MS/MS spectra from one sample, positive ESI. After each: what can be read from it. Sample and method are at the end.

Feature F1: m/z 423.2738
(67.055,7) "C5H7+";
(81.070,17) "C6H9+";
(93.070,27) "C7H9+";
(95.086,30) "C7H11+";
(105.070,12) "C8H9+";
(107.086,17) "C8H11+";
(109.101,12) "C8H13+";
(119.086,7) "C9H11+";
(121.101,13) "C9H13+";
(130.065,26);
(131.069,7);
(131.085,9) "C10H11+";
(133.101,14) "C10H13+";
(135.117,14) "C10H15+";
(143.086,7) "C11H11+";
(145.101,19) "C11H13+";
(147.117,15) "C11H15+";
(149.133,7) "C11H17+";
(159.117,12) "C12H15+";
(161.133,11) "C12H17+";
(168.102,8);
(173.132,6) "C13H17+";
(185.133,8) "C14H17+";
(195.139,6) "C12H19O2+";
(199.148,8) "C15H19+";
(213.164,7) "C16H21+";
(323.237,14) "C23H31O+";
(333.221,9) "C24H29O+";
(341.248,33) "C23H33O2+";
(351.233,19) "C24H31O2+";
(359.260,7);
(369.243,11) "C24H33O3+";
(387.254,7) "C24H35O4+";
(405.264,100) "C24H37O5+";
(406.270,13);
(423.273,10) "C24H39O6+ (precursor)"
-> Ion C24H39O6+, likely [M+H]+ of C24H38O6; structure open. Eluted at 291 s.

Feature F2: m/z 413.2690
(69.070,8) "C5H9+";
(81.070,37) "C6H9+";
(83.049,7) "C5H7O+";
(83.086,8) "C6H11+";
(93.070,11) "C7H9+";
(95.086,38) "C7H11+";
(95.091,5);
(105.070,22) "C8H9+";
(107.086,31) "C8H11+";
(109.101,32) "C8H13+";
(119.086,9) "C9H11+";
(121.101,37) "C9H13+";
(123.080,10) "C8H11O+";
(123.117,8) "C9H15+";
(131.086,8) "C10H11+";
(133.101,27) "C10H13+";
(135.117,11) "C10H15+";
(145.101,26) "C11H13+";
(147.117,34) "C11H15+";
(149.132,13) "C11H17+";
(157.101,7) "C12H13+";
(159.117,41) "C12H15+";
(161.133,44) "C12H17+";
(173.132,25) "C13H17+";
(175.148,24) "C13H19+";
(185.133,9) "C14H17+";
(189.163,6) "C14H21+";
(199.148,9) "C15H19+";
(211.149,7) "C16H19+";
(253.194,9);
(255.211,100) "C19H27+";
(256.214,6);
(258.170,55);
(355.870,6);
(395.255,21);
(395.299,21)
-> The ion is C26H37O4+. Eluted at 291 s.

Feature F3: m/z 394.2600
(53.012,4);
(64.892,6);
(81.070,10) "C6H9+";
(95.086,11) "C7H11+";
(107.086,10) "C8H11+";
(121.102,9) "C9H13+";
(133.101,6) "C10H13+";
(147.117,8) "C11H15+";
(159.117,7) "C12H15+";
(161.133,7) "C12H17+";
(173.133,8) "C13H17+";
(255.212,9) "C19H27+";
(258.828,6);
(285.185,100) "C19H25O2+";
(296.695,6);
(303.194,13) "C19H27O3+";
(308.684,7);
(313.180,12) "C20H25O3+";
(331.190,30) "C20H27O4+";
(349.202,22) "C20H29O5+";
(394.258,22) "C22H36NO5+ (precursor)"
-> Ion C22H36NO5+, likely [M+NH4]+ of C22H32O5; structure open. Eluted at 292 s.
Possible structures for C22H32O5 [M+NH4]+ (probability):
- 0.07 CCOC1C=C(CCC2(C)C(C)CCC3(C)C(C(=O)O)=CCCC32)C(=O)O1
- 0.04 CCOC1OC(=O)C2=C1C1(C)CCC3C(C)(C(=O)O)CCCC3(C)C1CC2 (in silico)
- 0.03 CCOC12CC3C(CCC4C(C)(C(=O)O)CCCC34C)C(C)C1=CC(=O)O2 (in silico)
- 0.86 other

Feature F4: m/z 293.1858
(55.055,2);
(81.070,2);
(83.086,5) "C6H11+";
(95.049,1);
(95.086,1);
(108.081,28) "C7H10N+";
(122.097,1);
(126.091,7) "C7H12NO+";
(150.092,13) "C9H12NO+";
(151.112,2);
(168.102,100) "C9H14NO2+";
(169.106,5);
(275.175,4) "C16H23N2O2+";
(275.202,1);
(293.185,5) "C16H25N2O3+ (precursor)"
-> The ion is C16H25N2O3+. Eluted at 293 s.

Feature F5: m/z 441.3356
(51.069,16);
(65.055,22);
(67.054,23) "C5H7+";
(69.070,25) "C5H9+";
(81.070,96) "C6H9+";
(83.086,21) "C6H11+";
(95.086,80) "C7H11+";
(107.086,39) "C8H11+";
(109.101,90) "C8H13+";
(119.086,25) "C9H11+";
(121.101,42) "C9H13+";
(129.091,29) "C7H13O2+";
(133.101,30) "C10H13+";
(134.023,24);
(135.117,32) "C10H15+";
(139.060,20);
(145.101,40) "C11H13+";
(147.117,50) "C11H15+";
(149.096,39) "C10H13O+";
(149.133,18) "C11H17+";
(157.101,28) "C12H13+";
(159.117,47) "C12H15+";
(173.805,20);
(213.162,27);
(225.163,23);
(253.195,44) "C19H25+";
(255.210,25) "C19H27+";
(257.129,22);
(316.167,30);
(423.331,28);
(441.340,100) "C29H45O3+ (precursor)"
-> The ion is C29H45O3+. Eluted at 295 s.

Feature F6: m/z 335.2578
(67.055,15);
(81.070,36);
(93.070,31);
(95.086,34) "C7H11+";
(105.070,22) "C8H9+";
(107.086,52) "C8H11+";
(109.101,56) "C8H13+";
(119.086,23) "C9H11+";
(121.101,34) "C9H13+";
(123.117,19) "C9H15+";
(131.086,13) "C10H11+";
(133.101,34) "C10H13+";
(135.117,53) "C10H15+";
(145.101,18) "C11H13+";
(147.117,59) "C11H15+";
(149.133,46) "C11H17+";
(151.112,13);
(157.101,13) "C12H13+";
(159.117,31) "C12H15+";
(161.133,30) "C12H17+";
(163.148,11);
(171.117,11) "C13H15+";
(173.133,22) "C13H17+";
(175.148,16) "C13H19+";
(179.143,11);
(185.133,13);
(187.148,14) "C14H19+";
(199.149,13);
(211.148,12);
(255.211,24) "C19H27+";
(271.206,11);
(273.222,13);
(281.226,61) "C21H29+";
(299.237,100) "C21H31O+";
(317.247,48) "C21H33O2+";
(335.258,96) "C21H35O3+ (precursor)"
-> Formula C21H34O3, ion [M+H]+. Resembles 11-Keto-pregnanediol (O=C1CC2(C)C(C(C)O)CCC2C2CCC3CC(O)CCC3(C)C12) but not peak for peak; possibly an isomer. Eluted at 295 s.

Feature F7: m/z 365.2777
(70.017,4);
(81.070,7) "C6H9+";
(95.086,5) "C7H11+";
(107.086,5) "C8H11+";
(109.102,5) "C8H13+";
(117.070,6) "C9H9+";
(126.052,53) "C4H9NNaO2+";
(206.185,5);
(240.232,32) "C15H30NO+";
(262.215,40) "C15H29NNaO+";
(307.272,47) "C17H36N2NaO+";
(365.278,100) "C19H38N2NaO3+ (precursor)"
-> [M+Na]+ of C19H38N2O3: Lauramidopropyl betaine, CCCCCCCCCCCC(=O)NCCC[N+](C)(C)CC(=O)[O-], or an isomer much like it. Eluted at 295 s.
Possible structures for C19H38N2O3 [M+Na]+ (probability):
- 0.92 Lauramidopropyl betaine, CCCCCCCCCCCC(=O)NCCC[N+](C)(C)CC(=O)[O-]
- 0.08 other

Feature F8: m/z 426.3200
(69.070,3);
(81.070,9) "C6H9+";
(93.070,3) "C7H9+";
(95.086,8) "C7H11+";
(105.070,7) "C8H9+";
(107.086,7) "C8H11+";
(109.101,3) "C8H13+";
(119.086,7) "C9H11+";
(121.101,8) "C9H13+";
(123.117,3);
(131.086,2) "C10H11+";
(133.101,4) "C10H13+";
(135.117,2);
(147.117,8) "C11H15+";
(149.096,10);
(159.117,9) "C12H15+";
(161.132,4) "C12H17+";
(165.128,3);
(173.134,4) "C13H17+";
(175.112,3);
(185.133,4) "C14H17+";
(187.149,2) "C14H19+";
(189.164,3);
(199.149,4) "C15H19+";
(209.134,2) "C16H17+";
(213.165,8) "C16H21+";
(227.145,3);
(245.154,7);
(255.211,3);
(319.243,2);
(337.253,4) "C24H33O+";
(355.263,100) "C24H35O2+";
(356.266,11);
(373.274,23) "C24H37O3+";
(374.281,3);
(381.202,2)
-> C24H40O5, [M+NH4]+: cholic acid or an isomer (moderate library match). CC(CCC(=O)O)C1CCC2C3C(O)CC4CC(O)CCC4(C)C3CC(O)C12C. Eluted at 296 s.

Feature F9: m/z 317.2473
(81.070,8) "C6H9+";
(85.065,2) "C5H9O+";
(93.070,6) "C7H9+";
(95.086,8) "C7H11+";
(105.070,4) "C8H9+";
(107.086,10) "C8H11+";
(109.101,5) "C8H13+";
(119.085,5) "C9H11+";
(121.101,4) "C9H13+";
(123.117,4) "C9H15+";
(133.101,5) "C10H13+";
(135.117,11) "C10H15+";
(145.101,5) "C11H13+";
(147.117,8) "C11H15+";
(149.133,14) "C11H17+";
(159.117,5) "C12H15+";
(161.133,9) "C12H17+";
(171.116,4) "C13H15+";
(173.132,4) "C13H17+";
(175.149,8) "C13H19+";
(185.132,4) "C14H17+";
(189.127,2) "C13H17O+";
(193.122,6) "C12H17O2+";
(199.148,4) "C15H19+";
(201.164,2) "C15H21+";
(203.107,4) "C13H15O2+";
(211.148,2);
(217.159,2) "C15H21O+";
(225.163,2);
(253.195,4) "C19H25+";
(257.226,4) "C19H29+";
(271.204,6);
(281.227,12) "C21H29+";
(299.203,2);
(299.236,9) "C21H31O+";
(317.247,100) "C21H33O2+ (precursor)"
-> The ion is C21H33O2+. Class: Steroids and steroid derivatives. Eluted at 297 s.

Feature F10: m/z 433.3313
(67.055,18) "C5H7+";
(69.070,8) "C5H9+";
(81.070,44) "C6H9+";
(83.086,6) "C6H11+";
(93.070,17) "C7H9+";
(95.086,74) "C7H11+";
(99.081,7) "C6H11O+";
(105.070,13) "C8H9+";
(107.086,25) "C8H11+";
(109.101,59) "C8H13+";
(119.086,16) "C9H11+";
(121.101,23) "C9H13+";
(123.117,19) "C9H15+";
(131.086,7) "C10H11+";
(133.101,26) "C10H13+";
(135.117,18) "C10H15+";
(145.101,14) "C11H13+";
(147.117,21) "C11H15+";
(149.096,5) "C10H13O+";
(149.133,13) "C11H17+";
(157.101,22) "C12H13+";
(159.117,22) "C12H15+";
(161.133,16) "C12H17+";
(163.112,8) "C11H15O+";
(163.148,5) "C12H19+";
(171.118,6) "C13H15+";
(173.133,13) "C13H17+";
(175.112,72) "C12H15O+";
(177.128,8) "C12H17O+";
(189.128,7) "C13H17O+";
(211.149,5);
(379.301,19) "C27H39O+";
(397.312,32) "C27H41O2+";
(415.322,100) "C27H43O3+";
(416.325,22);
(433.332,92) "C27H45O4+ (precursor)"
-> The ion is C27H45O4+. Class: Steroids and steroid derivatives. Eluted at 298 s.

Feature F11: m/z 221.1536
(55.055,4) "C4H7+";
(67.055,12) "C5H7+";
(69.070,6) "C5H9+";
(79.055,6) "C6H7+";
(81.070,28) "C6H9+";
(83.086,5) "C6H11+";
(85.065,3) "C5H9O+";
(87.024,3);
(90.977,4);
(91.054,16) "C7H7+";
(93.070,53) "C7H9+";
(95.086,22) "C7H11+";
(97.065,7) "C6H9O+";
(99.080,3);
(105.070,17) "C8H9+";
(107.086,49) "C8H11+";
(109.065,6) "C7H9O+";
(119.086,38) "C9H11+";
(121.101,15) "C9H13+";
(123.081,4) "C8H11O+";
(127.075,6) "C7H11O2+";
(133.101,16) "C10H13+";
(137.096,11) "C9H13O+";
(143.086,7) "C11H11+";
(147.081,7) "C10H11O+";
(147.117,6) "C11H15+";
(159.117,15) "C12H15+";
(161.133,82) "C12H17+";
(162.136,4);
(165.091,4) "C10H13O2+";
(175.112,6) "C12H15O+";
(175.149,43) "C13H19+";
(185.132,25) "C14H17+";
(193.159,4) "C13H21O+";
(203.143,51) "C14H19O+";
(221.154,100) "C14H21O2+ (precursor)"
-> The ion is C14H21O2+. Eluted at 298 s.

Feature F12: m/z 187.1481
(57.071,1) "C4H9+";
(83.086,6) "C6H11+";
(88.022,17);
(95.086,1) "C7H11+";
(105.070,2) "C8H9+";
(119.086,2) "C9H11+";
(131.086,9) "C10H11+";
(133.101,2) "C10H13+";
(145.101,26) "C11H13+";
(159.117,12) "C12H15+";
(172.125,8) "C13H16+•";
(187.148,100) "C14H19+ (precursor)"
-> The ion is C14H19+. Eluted at 299 s.

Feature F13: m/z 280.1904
(55.055,10) "C4H7+";
(67.055,85) "C5H7+";
(68.058,5);
(69.071,10) "C5H9+";
(79.055,5) "C6H7+";
(81.070,99) "C6H9+";
(82.074,6);
(93.070,20) "C7H9+";
(95.086,100) "C7H11+";
(96.089,6);
(109.101,48) "C8H13+";
(110.105,5);
(121.102,7) "C9H13+";
(123.117,30) "C9H15+";
(127.076,5) "C7H11O2+";
(133.102,5) "C10H13+";
(135.117,6) "C10H15+";
(137.133,8) "C10H17+";
(146.902,5);
(149.096,86) "C10H13O+";
(149.133,8) "C11H17+";
(161.134,5);
(163.149,6) "C12H19+";
(173.134,11);
(240.102,4);
(245.155,27) "C16H21O2+";
(263.165,6) "C16H23O3+"
-> Ion formula probably C16H26NO3+. Eluted at 299 s.

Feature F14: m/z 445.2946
(50.940,2);
(67.055,2) "C5H7+";
(69.094,2);
(75.027,4);
(79.055,4) "C6H7+";
(81.070,11) "C6H9+";
(93.070,4) "C7H9+";
(95.086,15) "C7H11+";
(99.081,3) "C6H11O+";
(107.086,15) "C8H11+";
(109.102,10) "C8H13+";
(119.086,2) "C9H11+";
(121.102,13) "C9H13+";
(123.117,3) "C9H15+";
(125.060,3) "C7H9O2+";
(133.102,5) "C10H13+";
(135.117,15) "C10H15+";
(147.118,12) "C11H15+";
(149.097,4) "C10H13O+";
(149.133,6) "C11H17+";
(151.077,3);
(153.055,16) "C8H9O3+";
(159.118,6) "C12H15+";
(161.133,21) "C12H17+";
(163.114,3);
(173.133,9) "C13H17+";
(187.150,3);
(189.126,3);
(213.165,3) "C16H21+";
(227.181,3);
(255.212,6) "C19H27+";
(273.222,6) "C19H29O+";
(332.713,3);
(445.295,100) "C27H41O5+ (precursor)"
-> The ion is C27H41O5+. Eluted at 300 s.

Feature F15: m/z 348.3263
(58.066,12) "C3H8N+";
(81.070,2);
(91.054,44) "C7H7+";
(93.070,1);
(95.086,1);
(99.081,1);
(133.102,1);
(138.151,1);
(215.144,1);
(256.264,20) "C16H34NO+";
(285.186,1);
(317.137,4);
(330.175,2);
(331.772,1);
(348.327,100) "C23H42NO+ (precursor)"
-> The ion is C23H42NO+. Eluted at 302 s.

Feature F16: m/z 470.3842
(69.070,8) "C5H9+";
(81.070,20) "C6H9+";
(93.070,8) "C7H9+";
(95.086,19) "C7H11+";
(105.070,6) "C8H9+";
(105.936,4);
(107.086,16) "C8H11+";
(109.064,4) "C7H9O+";
(109.101,26) "C8H13+";
(119.086,7) "C9H11+";
(121.101,17) "C9H13+";
(127.112,7) "C8H15O+";
(131.086,6) "C10H11+";
(133.101,6) "C10H13+";
(135.117,9) "C10H15+";
(145.101,7) "C11H13+";
(147.116,15) "C11H15+";
(149.096,6) "C10H13O+";
(159.117,19) "C12H15+";
(161.132,8) "C12H17+";
(173.132,6) "C13H17+";
(180.134,5);
(199.171,5);
(213.165,8) "C16H21+";
(215.179,5) "C16H23+";
(227.180,7) "C17H23+";
(231.176,5);
(253.196,8) "C19H25+";
(255.212,5) "C19H27+";
(281.228,5);
(381.316,60) "C27H41O+";
(382.317,5);
(399.326,100) "C27H43O2+";
(400.472,5);
(417.339,22) "C27H45O3+";
(429.262,23)
-> Ion C27H52NO5+, likely [M+NH4]+ of C27H48O5; structure open. Eluted at 302 s.
Possible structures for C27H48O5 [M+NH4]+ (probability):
- 0.09 5beta-Bufol, CC(CCCC(C)(O)CO)C1CCC2C3C(O)CC4CC(O)CCC4(C)C3CC(O)C12C
- 0.06 5alpha-cholestan-3beta,6alpha,8beta,15alpha,24S-triol, CC(C)C(O)CCC(C)C1CC(O)C2C1(C)CCC1C3(C)CCC(O)CC3C(O)CC12O
- 0.85 other

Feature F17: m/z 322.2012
(59.986,18);
(67.055,21) "C5H7+";
(69.070,24) "C5H9+";
(81.070,32) "C6H9+";
(93.070,27) "C7H9+";
(95.086,41) "C7H11+";
(105.070,33) "C8H9+";
(107.086,79) "C8H11+";
(109.101,36) "C8H13+";
(109.113,21);
(114.851,22);
(119.086,28) "C9H11+";
(121.102,38) "C9H13+";
(131.086,34) "C10H11+";
(135.117,34) "C10H15+";
(136.085,24);
(143.086,28) "C11H11+";
(145.101,89) "C11H13+";
(147.117,34) "C11H15+";
(149.096,18) "C10H13O+";
(149.132,26) "C11H17+";
(157.102,31) "C12H13+";
(159.118,48) "C12H15+";
(161.133,22) "C12H17+";
(171.117,28) "C13H15+";
(173.133,82) "C13H17+";
(179.143,100) "C12H19O+";
(185.132,27) "C14H17+";
(192.922,20);
(197.133,25) "C15H17+";
(211.148,28) "C16H19+";
(212.151,21);
(225.165,34) "C17H21+";
(259.207,27);
(265.194,24);
(293.199,24) "C17H27NO3+•"
-> The ion is C18H28NO4+. Eluted at 304 s.

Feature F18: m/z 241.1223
(69.071,7) "C5H9+";
(71.099,7);
(71.924,6);
(79.074,7);
(95.086,8) "C7H11+";
(171.117,9) "C13H15+";
(185.131,12);
(195.118,11) "C15H15+";
(202.020,7);
(213.128,12) "C15H17O+";
(219.159,8);
(226.099,29) "C15H14O2+•";
(241.124,100) "C16H17O2+ (precursor)"
-> The ion is C16H17O2+. Eluted at 304 s.
Possible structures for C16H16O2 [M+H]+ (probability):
- 0.24 CC1=CC(=C2C=C(C)C(=O)C(C)=C2)C=C(C)C1=O
- 0.04 C=CC=CC1=C(C)C(=O)C(C=C)=C(C=CC)C1=O
- 0.72 other

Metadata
Organism: Rattus norvegicus
MS platform: Q Exactive
Preparation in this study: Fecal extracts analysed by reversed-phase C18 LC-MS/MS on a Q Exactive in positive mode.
Study design: Fecal metabolomics of rats on a control or prebiotic diet, housed under normal light-dark cycles (NLD) or chronic disruption of rhythms (CDR), with sleep disruption (SD) or home cage (HC) conditions. The study asks how diet and circadian disruption change the gut metabolome.
Treatment: control diet
Setting: normal light-dark cycle
Material: feces
Project: ONR Primary - Rat - fecal
Keywords: ONR, Stool, metabolomics, sleep, GNPS
